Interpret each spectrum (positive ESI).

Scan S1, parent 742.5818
+++ >33% | 262.2519 [C18H32N+],724.5706 [C42H78NO8+ (loss of H2O)]
++ 8-33% | 562.5215,725.5759 [C42H79NO8+•],263.2540,544.5060 [C36H66NO2+],563.5223,250.2488,280.2611 [C18H34NO+]
+ <8% | 545.5110 [C33H69O5+]
-> Ion C42H80NO9+, likely [M+H]+ of C42H79NO9; structure open. Likely class: Sphingolipids. (p = 0.97). RT = 8.9 min

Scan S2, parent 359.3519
+++ >33% | 107.0696 [C4H11O3+],89.0595
++ 8-33% | 85.1007 [C6H13+],359.3505 [C22H47O3+ precursor]
+ <8% | 99.1165 [C7H15+],108.0734,113.1322 [C8H17+],141.1613
-> Ion C22H47O3+, likely [M+H]+ of C22H46O3; structure open. (p = 0.99). RT = 8.4 min.
Chance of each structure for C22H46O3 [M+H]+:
- 2-(2-octadecoxyethoxy)ethanol, CCCCCCCCCCCCCCCCCCOCCOCCO: 0.42
- 2-[2-(16-methylheptadecoxy)ethoxy]ethanol, CC(C)CCCCCCCCCCCCCCCOCCOCCO: 0.06
- something else: 0.52

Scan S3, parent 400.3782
+++ >33% | 400.3784 [C24H50NO3+ precursor]
++ 8-33% | 338.3408 [C22H44NO+ (loss of C2H6O2)],282.2780 [C18H36NO+]
+ <8% | 296.2938 [C19H38NO+],283.2746,114.0539 [C5H8NO2+],339.3445,133.0866,381.3541,382.3530
-> Ion formula C24H50NO3+; adduct and structure open. (p = 0.96). RT = 6.0 min

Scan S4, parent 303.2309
+++ >33% | 303.2295 [C20H31O2+ precursor],257.2243 [C19H29+ (loss of CH2O2)],121.1012 [C9H13+],149.1314 [C11H17+]
++ 8-33% | 161.1337,135.1186,258.2305,201.1619 [C15H21+],285.2210 [C20H29O+ (loss of H2O)],123.1127
-> Ion formula C20H31O2+; adduct and structure open. (p = 0.99). RT = 6.8 min.
Chance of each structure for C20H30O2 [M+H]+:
- (5xi,9xi,13alpha)-Pimara-7,15-dien-18-oic acid, C=CC1(C)CCC2C(=CCC3C(C)(C(=O)O)CCCC23C)C1: 0.10
- something else: 0.90

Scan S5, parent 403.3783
+++ >33% | 151.0959 [C6H15O4+],89.0594
++ 8-33% | 133.0849,403.3777 [C24H51O4+ precursor],85.1008 [C6H13+]
+ <8% | 152.1004,107.0696 [C4H11O3+],97.1011 [C7H13+],99.1168 [C7H15+],113.1318 [C8H17+]
-> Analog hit: Triethylene Glycol Monododecyl Ether | CCCCCCCCCCCCOCCOCCOCCO | [M+H]+ | delta +84.0939 | +C6H12. (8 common, 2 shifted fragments) Likely C24H50O4, observed as [M+H]+. Most simply C6H12 more (longer chain), position undetermined. RT = 8.4 min

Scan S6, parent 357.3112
+++ >33% | 170.1532 [C10H20NO+],357.3163
++ 8-33% | 339.2986 [C20H39N2O2+ (loss of H2O)],355.2815,213.1919,231.2002,355.2501,232.2119,340.3015,214.1861
-> Ion formula C20H41N2O3+; adduct and structure open. (p = 0.98). RT = 5.3 min

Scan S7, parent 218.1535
+++ >33% | 218.1532 [C14H20NO+ precursor]
++ 8-33% | 164.1066 [C10H14NO+ (loss of C4H6)],119.0483 [C8H7O+ (loss of C6H13N)]
+ <8% | 146.0962 [C10H12N+ (loss of C4H8O)],118.0624,165.1102,120.0496
-> Ion C14H20NO+, likely [M+H]+ of C14H19NO; structure open. Likely class: Benzene and substituted derivatives. (p = 0.97). RT = 4.8 min
